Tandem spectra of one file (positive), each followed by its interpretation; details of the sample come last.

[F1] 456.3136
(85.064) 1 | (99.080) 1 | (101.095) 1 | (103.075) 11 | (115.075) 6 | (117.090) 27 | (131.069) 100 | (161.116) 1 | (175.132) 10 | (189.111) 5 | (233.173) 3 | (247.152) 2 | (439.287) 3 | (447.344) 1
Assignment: C21H46NO9+; most likely C21H42O9 as [M+NH4]+. No structure assigned. Class: Organooxygen compounds. It comes off at 410 s.
Candidates for C21H42O9 [M+NH4]+, with the chance of each: CC(O)COC(C)COC(C)COC(C)COC(C)COC(C)COC(C)C(=O)O (in silico), p=19% | CC(O)COC(C)COC(C)COC(C)COC(C)COC(C)COCCC(=O)O, p=8% | something else, p=73%
Annotated peaks: m/z 103.075 C5H11O2+ | m/z 115.075 C6H11O2+ | m/z 117.090 C6H13O2+ | m/z 131.069 C6H11O3+ | m/z 175.132 C9H19O3+ | m/z 189.111 C9H17O4+

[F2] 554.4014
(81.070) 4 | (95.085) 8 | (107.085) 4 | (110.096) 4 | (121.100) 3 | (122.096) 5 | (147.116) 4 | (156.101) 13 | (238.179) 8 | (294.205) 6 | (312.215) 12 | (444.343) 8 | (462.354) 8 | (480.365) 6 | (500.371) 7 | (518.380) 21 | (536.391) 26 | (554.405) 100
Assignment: Unknown. It comes off at 410 s.

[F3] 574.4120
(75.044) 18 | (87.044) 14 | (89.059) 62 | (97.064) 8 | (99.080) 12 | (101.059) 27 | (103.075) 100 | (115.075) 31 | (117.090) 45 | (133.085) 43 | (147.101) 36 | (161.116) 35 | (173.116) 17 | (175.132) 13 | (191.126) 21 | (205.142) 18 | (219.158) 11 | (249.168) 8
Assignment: C27H60NO11+; most likely C27H56O11 as [M+NH4]+. No structure assigned. Class: Organooxygen compounds. It comes off at 411 s.
Annotated peaks: m/z 75.044 C3H7O2+ | m/z 87.044 C4H7O2+ | m/z 89.059 C4H9O2+ | m/z 97.064 C6H9O+ | m/z 99.080 C6H11O+ | m/z 101.059 C5H9O2+ | m/z 103.075 C5H11O2+ | m/z 115.075 C6H11O2+ | m/z 117.090 C6H13O2+ | m/z 133.085 C6H13O3+ | m/z 147.101 C7H15O3+ | m/z 161.116 C8H17O3+ | m/z 173.116 C9H17O3+ | m/z 175.132 C9H19O3+ | m/z 191.126 C9H19O4+ | m/z 205.142 C10H21O4+ | m/z 219.158 C11H23O4+ | m/z 249.168 C12H25O5+

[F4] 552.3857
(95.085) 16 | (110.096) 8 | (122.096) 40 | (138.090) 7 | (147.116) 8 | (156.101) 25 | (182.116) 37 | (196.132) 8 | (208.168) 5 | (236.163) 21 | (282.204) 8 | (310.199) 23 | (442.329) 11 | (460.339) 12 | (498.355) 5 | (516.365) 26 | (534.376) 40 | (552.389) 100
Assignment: No confident match or formula. It comes off at 412 s.

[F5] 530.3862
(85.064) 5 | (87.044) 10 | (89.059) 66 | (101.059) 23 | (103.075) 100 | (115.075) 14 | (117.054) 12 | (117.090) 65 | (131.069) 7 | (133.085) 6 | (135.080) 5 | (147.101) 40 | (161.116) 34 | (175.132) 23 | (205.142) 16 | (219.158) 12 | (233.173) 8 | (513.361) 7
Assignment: C25H56NO10+; most likely C25H52O10 as [M+NH4]+. No structure assigned. Class: Organooxygen compounds. It comes off at 414 s.
Annotated peaks: m/z 85.064 C5H9O+ | m/z 87.044 C4H7O2+ | m/z 89.059 C4H9O2+ | m/z 101.059 C5H9O2+ | m/z 103.075 C5H11O2+ | m/z 115.075 C6H11O2+ | m/z 117.054 C5H9O3+ | m/z 117.090 C6H13O2+ | m/z 131.069 C6H11O3+ | m/z 133.085 C6H13O3+ | m/z 135.080 C9H11O+ | m/z 147.101 C7H15O3+ | m/z 161.116 C8H17O3+ | m/z 175.132 C9H19O3+ | m/z 205.142 C10H21O4+ | m/z 219.158 C11H23O4+ | m/z 233.173 C12H25O4+ | m/z 513.361 C25H53O10+ loss of NH3

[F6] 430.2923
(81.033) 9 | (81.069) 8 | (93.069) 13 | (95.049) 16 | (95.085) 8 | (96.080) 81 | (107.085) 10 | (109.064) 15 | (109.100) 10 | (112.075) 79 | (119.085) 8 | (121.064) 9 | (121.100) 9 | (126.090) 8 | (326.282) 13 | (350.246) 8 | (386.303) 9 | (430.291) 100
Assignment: The ion is C26H40NO4+. It comes off at 414 s.
Annotated peaks: m/z 81.033 C5H5O+ | m/z 81.069 C6H9+ | m/z 93.069 C7H9+ | m/z 95.049 C6H7O+ | m/z 95.085 C7H11+ | m/z 96.080 C6H10N+ | m/z 107.085 C8H11+ | m/z 109.064 C7H9O+ | m/z 109.100 C8H13+ | m/z 112.075 C6H10NO+ | m/z 119.085 C9H11+ | m/z 121.064 C8H9O+ | m/z 121.100 C9H13+ | m/z 126.090 C7H12NO+ | m/z 326.282 C23H36N+ loss of C3H4O4 | m/z 350.246 C24H32NO+ loss of C2H8O3 | m/z 386.303 C25H40NO2+ loss of CO2 | m/z 430.291 C26H40NO4+ (precursor)

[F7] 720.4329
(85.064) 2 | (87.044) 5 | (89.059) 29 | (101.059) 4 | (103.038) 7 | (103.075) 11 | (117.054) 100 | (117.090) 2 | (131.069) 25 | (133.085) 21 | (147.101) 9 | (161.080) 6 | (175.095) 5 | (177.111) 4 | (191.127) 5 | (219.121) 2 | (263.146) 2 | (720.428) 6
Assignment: C32H66NO16+; most likely C32H62O16 as [M+NH4]+. No structure assigned. It comes off at 415 s.
Annotated peaks: m/z 87.044 C4H7O2+ | m/z 89.059 C4H9O2+ | m/z 101.059 C5H9O2+ | m/z 103.038 C4H7O3+ | m/z 103.075 C5H11O2+ | m/z 117.054 C5H9O3+ | m/z 131.069 C6H11O3+ | m/z 133.085 C6H13O3+ | m/z 147.101 C7H15O3+ | m/z 161.080 C7H13O4+ | m/z 175.095 C8H15O4+ | m/z 177.111 C8H17O4+ | m/z 191.127 C9H19O4+ | m/z 720.428 C32H66NO16+ (precursor)

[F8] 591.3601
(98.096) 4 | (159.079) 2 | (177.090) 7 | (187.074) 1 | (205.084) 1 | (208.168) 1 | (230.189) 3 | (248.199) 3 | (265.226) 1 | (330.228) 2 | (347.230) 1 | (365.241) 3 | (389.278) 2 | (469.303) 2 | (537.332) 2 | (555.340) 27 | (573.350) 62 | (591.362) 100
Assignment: C32H51N2O8+; most likely C32H50N2O8 as [M+H]+. No structure assigned. It comes off at 416 s.
Annotated peaks: m/z 98.096 C6H12N+ | m/z 177.090 C11H13O2+ | m/z 230.189 C16H24N+ | m/z 248.199 C16H26NO+ | m/z 365.241 C20H33N2O4+ | m/z 555.340 C32H47N2O6+ loss of 2 H2O | m/z 573.350 C32H49N2O7+ loss of H2O | m/z 591.362 C32H51N2O8+ (precursor)

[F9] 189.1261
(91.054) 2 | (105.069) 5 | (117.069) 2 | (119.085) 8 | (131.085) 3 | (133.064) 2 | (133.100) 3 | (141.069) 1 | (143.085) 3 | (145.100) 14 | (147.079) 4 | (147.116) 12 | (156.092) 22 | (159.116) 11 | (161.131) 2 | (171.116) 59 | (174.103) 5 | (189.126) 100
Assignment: The ion is C13H17O+. It comes off at 418 s.
Annotated peaks: m/z 105.069 C8H9+ loss of C5H8O | m/z 119.085 C9H11+ loss of C4H6O | m/z 131.085 C10H11+ loss of C3H6O | m/z 133.100 C10H13+ loss of C3H4O | m/z 143.085 C11H11+ loss of C2H6O | m/z 145.100 C11H13+ loss of C2H4O | m/z 147.079 C10H11O+ loss of C3H6 | m/z 147.116 C11H15+ loss of C2H2O | m/z 156.092 C12H12+• | m/z 159.116 C12H15+ loss of CH2O | m/z 171.116 C13H15+ loss of H2O | m/z 189.126 C13H17O+ (precursor)

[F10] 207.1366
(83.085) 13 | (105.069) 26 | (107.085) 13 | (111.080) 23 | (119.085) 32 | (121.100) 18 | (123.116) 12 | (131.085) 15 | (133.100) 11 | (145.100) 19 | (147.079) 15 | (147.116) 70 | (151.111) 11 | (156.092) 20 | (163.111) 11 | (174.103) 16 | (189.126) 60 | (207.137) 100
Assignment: C13H19O2+; most likely C13H18O2 as [M+H]+. No structure assigned. It comes off at 418 s.
Candidates for C13H18O2 [M+H]+, with the chance of each: CC1=CCC2(O1)C(C)=CC(=O)CC2(C)C, p=5% | 4-Oxo-b-ionone, CC(=O)C=CC1=C(C)C(=O)CCC1(C)C, p=5% | 3,5,5-trimethyl-4-[(E)-3-oxobut-1-enyl]cyclohex-2-en-1-one, CC(=O)C=CC1C(C)=CC(=O)CC1(C)C, p=5% | C=C1C=CCC(C)(C)C1(O)C=CC(C)=O, p=3% | something else, p=82%
Annotated peaks: m/z 83.085 C6H11+ loss of C7H8O2 | m/z 105.069 C8H9+ loss of C5H10O2 | m/z 107.085 C8H11+ loss of C5H8O2 | m/z 111.080 C7H11O+ loss of C6H8O | m/z 119.085 C9H11+ loss of C4H8O2 | m/z 121.100 C9H13+ loss of C4H6O2 | m/z 123.116 C9H15+ loss of C4H4O2 | m/z 131.085 C10H11+ loss of C3H8O2 | m/z 133.100 C10H13+ loss of C3H6O2 | m/z 145.100 C11H13+ loss of C2H6O2 | m/z 147.079 C10H11O+ loss of C3H8O | m/z 147.116 C11H15+ loss of C2H4O2 | m/z 151.111 C10H15O+ loss of C3H4O | m/z 156.092 C12H12+• | m/z 163.111 C11H15O+ loss of C2H4O | m/z 174.103 C12H14O+• | m/z 189.126 C13H17O+ loss of H2O | m/z 207.137 C13H19O2+ (precursor)

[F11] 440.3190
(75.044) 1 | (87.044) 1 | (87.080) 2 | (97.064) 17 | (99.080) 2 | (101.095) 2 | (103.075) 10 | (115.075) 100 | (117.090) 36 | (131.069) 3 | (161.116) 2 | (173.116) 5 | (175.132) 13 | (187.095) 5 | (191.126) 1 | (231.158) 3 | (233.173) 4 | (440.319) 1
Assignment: C21H46NO8+; most likely C21H42O8 as [M+NH4]+. No structure assigned. It comes off at 419 s.
Candidates for C21H42O8 [M+NH4]+, with the chance of each: CC(O)COC(C)COC(C)COC(C)COC(C)COC(C)COCC1CO1 (in silico), p=13% | something else, p=87%
Annotated peaks: m/z 97.064 C6H9O+ | m/z 103.075 C5H11O2+ | m/z 115.075 C6H11O2+ | m/z 117.090 C6H13O2+ | m/z 173.116 C9H17O3+ | m/z 175.132 C9H19O3+ | m/z 187.095 C9H15O4+ | m/z 233.173 C12H25O4+ | m/z 440.319 C21H46NO8+ (precursor)

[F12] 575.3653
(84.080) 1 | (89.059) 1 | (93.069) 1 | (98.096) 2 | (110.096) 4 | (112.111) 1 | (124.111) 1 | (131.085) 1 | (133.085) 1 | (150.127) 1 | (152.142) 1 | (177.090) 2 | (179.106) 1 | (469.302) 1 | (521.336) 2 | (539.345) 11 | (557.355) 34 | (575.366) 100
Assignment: Tentative composition C32H51N2O7+. It comes off at 419 s.
Annotated peaks: m/z 98.096 C6H12N+ | m/z 110.096 C7H12N+ | m/z 177.090 C11H13O2+ | m/z 539.345 C32H47N2O5+ loss of 2 H2O | m/z 557.355 C32H49N2O6+ loss of H2O | m/z 575.366 C32H51N2O7+ (precursor)

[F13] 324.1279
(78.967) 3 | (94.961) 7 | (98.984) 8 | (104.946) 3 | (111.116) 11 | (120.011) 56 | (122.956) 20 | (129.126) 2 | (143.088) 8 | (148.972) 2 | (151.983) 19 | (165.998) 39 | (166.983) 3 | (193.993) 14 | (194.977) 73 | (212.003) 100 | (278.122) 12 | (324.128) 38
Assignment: C13H26NO4S2+; most likely C13H25NO4S2 as [M+H]+. No structure assigned. Class: Carboxylic acids and derivatives. It comes off at 423 s.
Candidates for C13H25NO4S2 [M+H]+, with the chance of each: CCCCCCCCOC(=O)CSSCC(N)C(=O)O (in silico), p=14% | CCCCC(CC)COC(=O)CSSCC(N)C(=O)O (in silico), p=5% | something else, p=81%
Annotated peaks: m/z 94.961 CH3OS2+ | m/z 111.116 C8H15+ | m/z 120.011 C3H6NO2S+ | m/z 122.956 C2H3O2S2+ | m/z 143.088 C8H15S+ loss of C5H11NO4S | m/z 151.983 C3H6NO2S2+ loss of C10H20O2 | m/z 165.998 C4H8NO2S2+ loss of C9H18O2 | m/z 193.993 C5H8NO3S2+ loss of C8H18O | m/z 194.977 C5H7O4S2+ loss of C8H19N | m/z 212.003 C5H10NO4S2+ loss of C8H16 | m/z 278.122 C12H24NO2S2+ loss of CH2O2 | m/z 324.128 C13H26NO4S2+ (precursor)

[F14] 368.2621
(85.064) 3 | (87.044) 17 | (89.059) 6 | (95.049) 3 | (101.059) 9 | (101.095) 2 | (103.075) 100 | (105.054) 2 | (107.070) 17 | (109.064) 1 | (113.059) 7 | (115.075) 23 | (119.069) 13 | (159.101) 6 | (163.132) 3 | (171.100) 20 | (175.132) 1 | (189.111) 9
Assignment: C17H38NO7+; most likely C17H34O7 as [M+NH4]+. No structure assigned. Class: Organooxygen compounds. It comes off at 423 s.
Annotated peaks: m/z 87.044 C4H7O2+ | m/z 89.059 C4H9O2+ | m/z 101.059 C5H9O2+ | m/z 103.075 C5H11O2+ | m/z 107.070 C4H11O3+ | m/z 113.059 C6H9O2+ | m/z 115.075 C6H11O2+ | m/z 119.069 C5H11O3+ | m/z 159.101 C8H15O3+ | m/z 171.100 C9H15O3+ loss of C8H23NO4 | m/z 189.111 C9H17O4+ loss of C8H21NO3

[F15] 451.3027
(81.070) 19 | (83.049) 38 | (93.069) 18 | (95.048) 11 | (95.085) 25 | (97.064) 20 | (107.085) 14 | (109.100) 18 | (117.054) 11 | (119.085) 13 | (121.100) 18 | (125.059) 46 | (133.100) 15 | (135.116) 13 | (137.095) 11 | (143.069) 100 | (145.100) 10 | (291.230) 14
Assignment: The ion is C26H43O6+. It comes off at 423 s.
Annotated peaks: m/z 81.070 C6H9+ | m/z 83.049 C5H7O+ | m/z 93.069 C7H9+ | m/z 95.048 C6H7O+ | m/z 95.085 C7H11+ | m/z 97.064 C6H9O+ | m/z 107.085 C8H11+ | m/z 109.100 C8H13+ | m/z 117.054 C5H9O3+ | m/z 119.085 C9H11+ | m/z 121.100 C9H13+ | m/z 125.059 C7H9O2+ | m/z 133.100 C10H13+ | m/z 135.116 C10H15+ | m/z 137.095 C9H13O+ | m/z 143.069 C7H11O3+ | m/z 145.100 C11H13+ | m/z 291.230 C19H31O2+ loss of C7H12O4

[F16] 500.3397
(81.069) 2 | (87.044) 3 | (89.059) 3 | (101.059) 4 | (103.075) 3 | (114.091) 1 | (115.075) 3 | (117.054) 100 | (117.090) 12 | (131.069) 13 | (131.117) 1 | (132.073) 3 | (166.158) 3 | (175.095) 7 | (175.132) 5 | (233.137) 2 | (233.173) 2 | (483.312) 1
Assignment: C23H50NO10+; most likely C23H46O10 as [M+NH4]+. No structure assigned. It comes off at 426 s.
Candidates for C23H46O10 [M+NH4]+, with the chance of each: CC(O)COC(C)COC(C)COC(C)COC(C)COC(C)COC(C)COCC(=O)O (in silico), p=12% | CC(CO)OCC(C)OCC(C)OCC(C)OCC(C)OCC(C)OCC(C)OCC(=O)O (in silico), p=4% | CC(O)COC(C)COC(C)COC(C)COC(C)COC(C)COC(C)COC(=O)CO (in silico), p=3% | something else, p=81%
Annotated peaks: m/z 117.054 C5H9O3+ | m/z 117.090 C6H13O2+ | m/z 131.069 C6H11O3+ | m/z 175.095 C8H15O4+ | m/z 175.132 C9H19O3+

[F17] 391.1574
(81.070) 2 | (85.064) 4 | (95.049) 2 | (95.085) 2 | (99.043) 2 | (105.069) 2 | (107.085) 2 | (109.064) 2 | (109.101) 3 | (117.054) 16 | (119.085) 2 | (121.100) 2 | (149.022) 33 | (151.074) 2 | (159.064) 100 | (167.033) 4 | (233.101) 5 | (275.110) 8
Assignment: Formula only (level 4): C17H26O10, [M+H]+. It comes off at 427 s.
Annotated peaks: m/z 117.054 C5H9O3+ | m/z 149.022 C8H5O3+ | m/z 159.064 C7H11O4+ | m/z 233.101 C10H17O6+ loss of C7H10O4 | m/z 275.110 C12H19O7+ loss of C5H8O3

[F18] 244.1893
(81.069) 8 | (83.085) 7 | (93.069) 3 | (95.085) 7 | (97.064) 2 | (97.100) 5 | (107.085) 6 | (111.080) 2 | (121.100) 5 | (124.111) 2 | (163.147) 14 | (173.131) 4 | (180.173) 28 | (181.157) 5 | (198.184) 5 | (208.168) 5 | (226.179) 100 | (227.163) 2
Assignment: C13H26NO3+; most likely C13H25NO3 as [M+H]+. No structure assigned. Class: Fatty Acyls. It comes off at 428 s.
Candidates for C13H25NO3 [M+H]+, with the chance of each: 13-amino-13-oxotridecanoic acid, NC(=O)CCCCCCCCCCCC(=O)O (in silico), p=21% | something else, p=79%
Annotated peaks: m/z 81.069 C6H9+ loss of C7H17NO3 | m/z 83.085 C6H11+ loss of C7H15NO3 | m/z 95.085 C7H11+ loss of C6H15NO3 | m/z 97.100 C7H13+ loss of C6H13NO3 | m/z 107.085 C8H11+ loss of C5H15NO3 | m/z 121.100 C9H13+ loss of C4H13NO3 | m/z 163.147 C12H19+ loss of CH7NO3 | m/z 173.131 C13H17+ loss of H9NO3 | m/z 180.173 C12H22N+ loss of CH2O2 + H2O | m/z 181.157 C12H21O+ loss of CH5NO2 | m/z 198.184 C12H24NO+ loss of CH2O2 | m/z 208.168 C13H22NO+ loss of 2 H2O | m/z 226.179 C13H24NO2+ loss of H2O

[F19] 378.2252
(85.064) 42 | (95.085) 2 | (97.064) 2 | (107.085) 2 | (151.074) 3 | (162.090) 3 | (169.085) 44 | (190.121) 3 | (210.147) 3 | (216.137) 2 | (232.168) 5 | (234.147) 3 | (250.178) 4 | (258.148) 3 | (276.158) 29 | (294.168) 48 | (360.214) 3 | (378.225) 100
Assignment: The ion is C21H32NO5+. It comes off at 428 s.
Annotated peaks: m/z 85.064 C5H9O+ | m/z 95.085 C7H11+ | m/z 97.064 C6H9O+ | m/z 107.085 C8H11+ | m/z 151.074 C9H11O2+ | m/z 162.090 C10H12NO+ | m/z 169.085 C9H13O3+ | m/z 190.121 C12H16NO+ loss of C9H16O4 | m/z 210.147 C12H20NO2+ loss of C9H12O3 | m/z 216.137 C14H18NO+ loss of C7H14O4 | m/z 232.168 C15H22NO+ loss of C6H10O4 | m/z 234.147 C14H20NO2+ loss of C7H12O3 | m/z 250.178 C15H24NO2+ loss of C6H8O3 | m/z 258.148 C16H20NO2+ loss of C5H12O3 | m/z 276.158 C16H22NO3+ loss of C5H10O2 | m/z 294.168 C16H24NO4+ loss of C5H8O | m/z 360.214 C21H30NO4+ loss of H2O | m/z 378.225 C21H32NO5+ (precursor)

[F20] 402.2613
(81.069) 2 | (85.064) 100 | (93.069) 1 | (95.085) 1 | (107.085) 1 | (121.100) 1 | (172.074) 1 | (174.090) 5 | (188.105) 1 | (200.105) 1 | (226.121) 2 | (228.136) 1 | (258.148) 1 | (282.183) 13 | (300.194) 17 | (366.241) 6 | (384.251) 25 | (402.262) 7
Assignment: C24H36NO4+; most likely C24H35NO4 as [M+H]+. No structure assigned. It comes off at 432 s.
Annotated peaks: m/z 85.064 C5H9O+ | m/z 174.090 C11H12NO+ | m/z 282.183 C19H24NO+ loss of C5H12O3 | m/z 300.194 C19H26NO2+ loss of C5H10O2 | m/z 366.241 C24H32NO2+ loss of 2 H2O | m/z 384.251 C24H34NO3+ loss of H2O | m/z 402.262 C24H36NO4+ (precursor)

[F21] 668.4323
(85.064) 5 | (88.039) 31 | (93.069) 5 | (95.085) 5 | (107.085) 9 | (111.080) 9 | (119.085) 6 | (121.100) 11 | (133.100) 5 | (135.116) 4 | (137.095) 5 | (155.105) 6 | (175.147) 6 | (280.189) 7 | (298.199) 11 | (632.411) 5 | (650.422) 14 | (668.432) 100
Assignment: The ion is C36H62NO10+. It comes off at 432 s.
Annotated peaks: m/z 85.064 C5H9O+ | m/z 88.039 C3H6NO2+ | m/z 93.069 C7H9+ | m/z 95.085 C7H11+ | m/z 107.085 C8H11+ | m/z 111.080 C7H11O+ | m/z 119.085 C9H11+ | m/z 121.100 C9H13+ | m/z 133.100 C10H13+ | m/z 135.116 C10H15+ | m/z 137.095 C9H13O+ | m/z 155.105 C9H15O2+ | m/z 175.147 C13H19+ | m/z 280.189 C16H26NO3+ | m/z 298.199 C16H28NO4+ | m/z 632.411 C36H58NO8+ loss of 2 H2O | m/z 650.422 C36H60NO9+ loss of H2O | m/z 668.432 C36H62NO10+ (precursor)

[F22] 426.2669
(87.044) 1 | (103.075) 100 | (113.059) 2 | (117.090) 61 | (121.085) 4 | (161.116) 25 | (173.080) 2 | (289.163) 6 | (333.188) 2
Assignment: C19H40NO9+; most likely C19H36O9 as [M+NH4]+. No structure assigned. It comes off at 432 s.
Annotated peaks: m/z 103.075 C5H11O2+ | m/z 117.090 C6H13O2+ | m/z 121.085 C5H13O3+ | m/z 161.116 C8H17O3+

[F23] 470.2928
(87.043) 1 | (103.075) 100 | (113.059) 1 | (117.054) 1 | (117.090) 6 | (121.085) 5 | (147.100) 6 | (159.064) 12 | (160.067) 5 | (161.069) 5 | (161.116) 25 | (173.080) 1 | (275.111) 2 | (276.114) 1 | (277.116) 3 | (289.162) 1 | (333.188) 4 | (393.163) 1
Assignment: C21H44NO10+; most likely C21H40O10 as [M+NH4]+. No structure assigned. It comes off at 434 s.
Annotated peaks: m/z 103.075 C5H11O2+ | m/z 117.090 C6H13O2+ | m/z 121.085 C5H13O3+ | m/z 147.100 C7H15O3+ | m/z 159.064 C7H11O4+ | m/z 161.116 C8H17O3+

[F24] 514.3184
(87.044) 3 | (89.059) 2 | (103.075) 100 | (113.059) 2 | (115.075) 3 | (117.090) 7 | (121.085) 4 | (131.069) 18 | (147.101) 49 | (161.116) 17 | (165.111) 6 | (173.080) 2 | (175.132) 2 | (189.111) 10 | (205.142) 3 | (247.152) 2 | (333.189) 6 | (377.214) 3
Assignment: C23H48NO11+; most likely C23H44O11 as [M+NH4]+. No structure assigned. It comes off at 436 s.
Annotated peaks: m/z 103.075 C5H11O2+ | m/z 117.090 C6H13O2+ | m/z 131.069 C6H11O3+ | m/z 147.101 C7H15O3+ | m/z 161.116 C8H17O3+ | m/z 165.111 C7H17O4+ | m/z 189.111 C9H17O4+

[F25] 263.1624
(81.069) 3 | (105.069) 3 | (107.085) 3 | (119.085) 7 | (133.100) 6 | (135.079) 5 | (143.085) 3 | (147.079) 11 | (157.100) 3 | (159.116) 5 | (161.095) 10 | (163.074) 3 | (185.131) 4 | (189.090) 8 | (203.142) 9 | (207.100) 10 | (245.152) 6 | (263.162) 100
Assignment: The ion is C16H23O3+. It comes off at 437 s.
Annotated peaks: m/z 81.069 C6H9+ loss of C10H14O3 | m/z 105.069 C8H9+ loss of C8H14O3 | m/z 107.085 C8H11+ loss of C8H12O3 | m/z 119.085 C9H11+ loss of C7H12O3 | m/z 133.100 C10H13+ loss of C6H10O3 | m/z 135.079 C9H11O+ loss of C7H12O2 | m/z 143.085 C11H11+ loss of C5H12O3 | m/z 147.079 C10H11O+ loss of C6H12O2 | m/z 157.100 C12H13+ loss of C4H10O3 | m/z 159.116 C12H15+ loss of C4H8O3 | m/z 161.095 C11H13O+ loss of C5H10O2 | m/z 163.074 C10H11O2+ loss of C6H12O | m/z 185.131 C14H17+ loss of C2H6O3 | m/z 189.090 C12H13O2+ loss of C4H10O | m/z 203.142 C14H19O+ loss of C2H4O2 | m/z 207.100 C12H15O3+ loss of C4H8 | m/z 245.152 C16H21O2+ loss of H2O | m/z 263.162 C16H23O3+ (precursor)

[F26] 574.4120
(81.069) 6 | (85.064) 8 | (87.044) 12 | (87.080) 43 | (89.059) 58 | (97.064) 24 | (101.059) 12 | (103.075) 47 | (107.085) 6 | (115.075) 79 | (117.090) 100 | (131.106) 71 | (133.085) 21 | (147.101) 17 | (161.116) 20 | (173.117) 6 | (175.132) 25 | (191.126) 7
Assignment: C27H60NO11+; most likely C27H56O11 as [M+NH4]+. No structure assigned. It comes off at 440 s.
Candidates for C27H56O11 [M+NH4]+, with the chance of each: CCCCOCCOCCOCCOCCOCCOCCOCCOCCOCCOCCOCCC, p=16% | CCCCOCCOCCOCCOCCOCCOCCOCCOCCOCCOCCOC(C)C, p=7% | something else, p=77%
Annotated peaks: m/z 81.069 C6H9+ | m/z 85.064 C5H9O+ | m/z 87.044 C4H7O2+ | m/z 87.080 C5H11O+ | m/z 89.059 C4H9O2+ | m/z 97.064 C6H9O+ | m/z 101.059 C5H9O2+ | m/z 103.075 C5H11O2+ | m/z 107.085 C8H11+ | m/z 115.075 C6H11O2+ | m/z 117.090 C6H13O2+ | m/z 131.106 C7H15O2+ | m/z 133.085 C6H13O3+ | m/z 147.101 C7H15O3+ | m/z 161.116 C8H17O3+ | m/z 173.117 C9H17O3+ | m/z 175.132 C9H19O3+ | m/z 191.126 C9H19O4+

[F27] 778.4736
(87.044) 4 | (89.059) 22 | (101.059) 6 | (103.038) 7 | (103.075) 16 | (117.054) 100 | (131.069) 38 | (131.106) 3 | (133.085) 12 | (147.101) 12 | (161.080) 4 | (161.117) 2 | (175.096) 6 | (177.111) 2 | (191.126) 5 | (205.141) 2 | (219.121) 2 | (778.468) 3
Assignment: C35H72NO17+; most likely C35H68O17 as [M+NH4]+. No structure assigned. Class: Carboxylic acids and derivatives. It comes off at 442 s.
Candidates for C35H68O17 [M+NH4]+, with the chance of each: COC(=O)CCOCCOCCOCCOCCOCCOCCOCCOCCOCCOCCOCCOCCOCCC(=O)OC(C)(C)C, p=29% | CCOC(=O)CCOCCOCCOCCOCCOCCOCCOCCOCCOCCOCCOCCOCCOCC(=O)OC(C)(C)C, p=15% | CCOC(=O)COCCOCCOCCOCCOCCOCCOCCOCCOCCOCCOCCOCCOCCC(=O)OC(C)(C)C (in silico), p=4% | something else, p=52%
Annotated peaks: m/z 87.044 C4H7O2+ | m/z 89.059 C4H9O2+ | m/z 101.059 C5H9O2+ | m/z 103.038 C4H7O3+ | m/z 103.075 C5H11O2+ | m/z 117.054 C5H9O3+ | m/z 131.069 C6H11O3+ | m/z 133.085 C6H13O3+ | m/z 147.101 C7H15O3+ | m/z 175.096 C8H15O4+ | m/z 191.126 C9H19O4+ | m/z 778.468 C35H72NO17+ (precursor)

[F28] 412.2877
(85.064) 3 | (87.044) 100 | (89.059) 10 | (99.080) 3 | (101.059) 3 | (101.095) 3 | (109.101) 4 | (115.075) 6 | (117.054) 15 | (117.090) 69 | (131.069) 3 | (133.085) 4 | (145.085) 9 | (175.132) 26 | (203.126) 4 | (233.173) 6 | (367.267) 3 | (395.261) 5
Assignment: C19H42NO8+; most likely C19H38O8 as [M+NH4]+. No structure assigned. It comes off at 444 s.
Candidates for C19H38O8 [M+NH4]+, with the chance of each: CC(O)COC(C)COC(C)COC(C)COC(C)COC(C)COC=O (in silico), p=14% | CC(COC(C)COC(C)COC(C)COC(C)COC(C)CO)OC=O (in silico), p=6% | something else, p=80%
Annotated peaks: m/z 87.044 C4H7O2+ | m/z 89.059 C4H9O2+ | m/z 115.075 C6H11O2+ | m/z 117.054 C5H9O3+ | m/z 117.090 C6H13O2+ | m/z 133.085 C6H13O3+ | m/z 145.085 C7H13O3+ | m/z 175.132 C9H19O3+ | m/z 233.173 C12H25O4+ loss of C7H17NO4 | m/z 395.261 C19H39O8+ loss of NH3

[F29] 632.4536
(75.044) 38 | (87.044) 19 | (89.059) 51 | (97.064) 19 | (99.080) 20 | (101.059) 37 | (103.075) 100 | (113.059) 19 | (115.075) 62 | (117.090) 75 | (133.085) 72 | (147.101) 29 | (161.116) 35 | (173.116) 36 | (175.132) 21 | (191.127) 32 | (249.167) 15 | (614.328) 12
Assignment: C30H66NO12+; most likely C30H62O12 as [M+NH4]+. No structure assigned. Class: Organooxygen compounds. It comes off at 445 s.
Annotated peaks: m/z 75.044 C3H7O2+ | m/z 87.044 C4H7O2+ | m/z 89.059 C4H9O2+ | m/z 97.064 C6H9O+ | m/z 99.080 C6H11O+ | m/z 101.059 C5H9O2+ | m/z 103.075 C5H11O2+ | m/z 113.059 C6H9O2+ | m/z 115.075 C6H11O2+ | m/z 117.090 C6H13O2+ | m/z 133.085 C6H13O3+ | m/z 147.101 C7H15O3+ | m/z 161.116 C8H17O3+ | m/z 173.116 C9H17O3+ | m/z 175.132 C9H19O3+ | m/z 191.127 C9H19O4+

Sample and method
Source given for the study: environmental samples
MS platform: Q Exactive
Study design: Non-targeted metabolomics of solid-phase extracted dissolved organic matter from seawater and sea spray aerosol produced in a marine aerosol reactor tank during induced phytoplankton blooms. Samples come from several bloom stages and blanks.
Preparation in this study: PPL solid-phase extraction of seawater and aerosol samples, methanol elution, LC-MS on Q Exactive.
Time: bloom 2B
Extract: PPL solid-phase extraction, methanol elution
Dataset: IIN - MART2018 Sea Spray Aerosol
